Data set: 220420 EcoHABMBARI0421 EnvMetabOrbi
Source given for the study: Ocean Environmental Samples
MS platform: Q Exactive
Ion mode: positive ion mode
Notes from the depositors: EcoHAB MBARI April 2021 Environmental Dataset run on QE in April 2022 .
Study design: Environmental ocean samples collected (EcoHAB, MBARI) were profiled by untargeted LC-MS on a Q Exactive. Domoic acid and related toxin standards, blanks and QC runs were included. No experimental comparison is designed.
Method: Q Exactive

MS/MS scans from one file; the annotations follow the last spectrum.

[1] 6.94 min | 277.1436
277.1436 100 C16H21O4+ (precursor)
157.0497 18 C7H9O4+
111.0442 14 C6H7O2+
177.0912 13 C11H13O2+
149.0964 10 C10H13O+
83.0494 10 C5H7O+
231.1379 9 C15H19O2+ loss of CH2O2
205.1226 9 C13H17O2+ loss of C3H4O2
189.1274 8 C13H17O+ loss of C3H4O3
259.1330 8 C16H19O3+ loss of H2O
[2] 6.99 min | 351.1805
101.0598 100 C5H9O2+
351.1797 21 C19H27O6+ (precursor)
333.1693 16 C19H25O5+ loss of H2O
155.1066 13 C9H15O2+
287.1642 13 C18H23O3+ loss of CH2O2 + H2O
249.1118 12 C14H17O4+
333.2062 11
315.1587 10 C19H23O4+ loss of 2 H2O
99.0442 10 C5H7O2+
334.1714 10
[3] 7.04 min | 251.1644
233.1539 100 C15H21O2+ loss of H2O
251.1645 33 C15H23O3+ (precursor)
189.1276 25 C13H17O+ loss of C2H6O2
191.1067 11 C12H15O2+ loss of C3H8O
145.1015 7 C11H13+
233.1205 7
173.1326 6 C13H17+ loss of C2H6O3
191.1431 6 C13H19O+ loss of C2H4O2
107.0857 6 C8H11+
131.0858 6 C10H11+
[4] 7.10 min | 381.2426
381.2426 100 C25H33O3+ (precursor)
173.0962 28 C12H13O+
95.0492 17 C6H7O+
145.1012 13 C11H13+
161.0961 13 C11H13O+
151.0754 12 C9H11O2+
147.0804 9 C10H11O+
133.1012 9 C10H13+
119.0856 9 C9H11+
105.0699 9 C8H9+
[5] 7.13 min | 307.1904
307.1901 100 C18H27O4+ (precursor)
99.0441 53 C5H7O2+
289.1793 22 C18H25O3+ loss of H2O
233.1172 12 C14H17O3+ loss of C4H10O
151.0756 10 C9H11O2+
251.1277 10 C14H19O4+ loss of C4H8
290.1830 10
271.1691 9 C18H23O2+ loss of 2 H2O
109.0648 9 C7H9O+
161.0961 8 C11H13O+
[6] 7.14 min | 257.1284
257.1286 100 C15H17N2O2+ (precursor)
229.1335 65 C14H17N2O+ loss of CO
242.1051 55 C14H14N2O2+•
228.0891 38 C13H12N2O2+•
229.0981 35 C13H13N2O2+ loss of C2H4
212.1071 19 C14H14NO+ loss of CH3NO
200.0941 11 C12H12N2O+•
201.1386 9 C13H17N2+ loss of C2O2
184.1121 8 C13H14N+ loss of C2H3NO2
159.0805 8 C11H11O+ loss of C4H6N2O
[7] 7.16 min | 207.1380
189.1274 100 C13H17O+ loss of H2O
139.1118 90 C9H15O+ loss of C4H4O
207.1381 81 C13H19O2+ (precursor)
121.1012 61 C9H13+ loss of C4H6O2
147.0804 60 C10H11O+ loss of C3H8O
147.1169 42 C11H15+ loss of C2H4O2
165.1274 42 C11H17O+ loss of C2H2O
119.0857 39 C9H11+ loss of C4H8O2
93.0699 36 C7H9+
161.1326 34 C12H17+ loss of CH2O2
[8] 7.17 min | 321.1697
321.1695 100 C18H25O5+ (precursor)
303.1591 64 C18H23O4+ loss of H2O
261.1487 45 C16H21O3+ loss of C2H4O2
185.0809 30 C9H13O4+
107.0856 28 C8H11+
257.1533 26 C17H21O2+ loss of CH2O2 + H2O
275.1642 26 C17H23O3+ loss of CH2O2
285.1491 26 C18H21O3+ loss of 2 H2O
243.1383 21 C16H19O2+ loss of C2H6O3
109.0649 20 C7H9O+
[9] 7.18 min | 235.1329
235.1328 100 C14H19O3+ (precursor)
151.0755 54 C9H11O2+ loss of C5H8O
193.1224 47 C12H17O2+ loss of C2H2O
109.0285 30 C6H5O2+
175.1118 29 C12H15O+ loss of C2H4O2
217.1228 26 C14H17O2+ loss of H2O
189.1273 19 C13H17O+ loss of CH2O2
147.1169 17 C11H15+ loss of C3H4O3
105.0699 15 C8H9+
159.1168 14 C12H15+ loss of C2H4O3
[10] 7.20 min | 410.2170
375.1805 100 C21H27O6+ loss of H2O + NH3
393.1919 68 C21H29O7+ loss of NH3
329.1752 51 C20H25O4+ loss of CH7NO3
347.1859 50 C20H27O5+ loss of CH5NO2
333.1700 37 C19H25O5+ loss of C2H7NO2
357.1700 36 C21H25O5+ loss of 2 H2O + NH3
315.1592 30 C19H23O4+ loss of C2H9NO3
361.1646 28 C20H25O6+ loss of CH7NO
311.1648 26 C20H23O3+ loss of CH9NO4
269.1532 25 C18H21O2+
[11] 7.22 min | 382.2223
347.1857 100 C20H27O5+ loss of H2O + NH3
365.1968 68 C20H29O6+ loss of NH3
329.1746 62 C20H25O4+ loss of 2 H2O + NH3
347.1483 61
365.1584 57
301.1797 51 C19H25O3+ loss of CH7NO3
319.1908 46 C19H27O4+ loss of CH5NO2
319.1537 45 C18H23O5+ loss of C2H9NO
287.1648 31 C18H23O3+ loss of C2H9NO3
283.1694 29 C19H23O2+ loss of CH9NO4
[12] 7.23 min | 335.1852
335.1850 100 C19H27O5+ (precursor)
317.1751 61 C19H25O4+ loss of H2O
181.0495 50 C9H9O4+
299.1642 43 C19H23O3+ loss of 2 H2O
271.1690 39 C18H23O2+ loss of CH2O2 + H2O
139.0391 38 C7H7O3+
107.0857 37 C8H11+
317.1378 35
243.1386 34 C16H19O2+ loss of C3H8O3
97.0648 34 C6H9O+

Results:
1 (277.1436): Ion formula C16H21O4+; adduct and structure open. (p = 0.99)
2 (351.1805): C19H27O6+; most likely C19H26O6 as [M+H]+. No structure assigned.
3 (251.1644): C15H23O3+; most likely C15H22O3 as [M+H]+. No structure assigned. (p = 0.95)
4 (381.2426): Ion formula C25H33O3+; adduct and structure open.
5 (307.1904): Ion formula C18H27O4+; adduct and structure open.
6 (257.1284): Ion formula C15H17N2O2+; adduct and structure open.
7 (207.1380): Ion formula C13H19O2+; adduct and structure open. (p = 1.00)
8 (321.1697): C18H25O5+; most likely C18H24O5 as [M+H]+. No structure assigned.
9 (235.1329): Ion formula C14H19O3+; adduct and structure open.
10 (410.2170): C21H32NO7+; most likely C21H28O7 as [M+NH4]+. No structure assigned.
11 (382.2223): C20H32NO6+; most likely C20H28O6 as [M+NH4]+. No structure assigned.
12 (335.1852): Ion formula C19H27O5+; adduct and structure open.
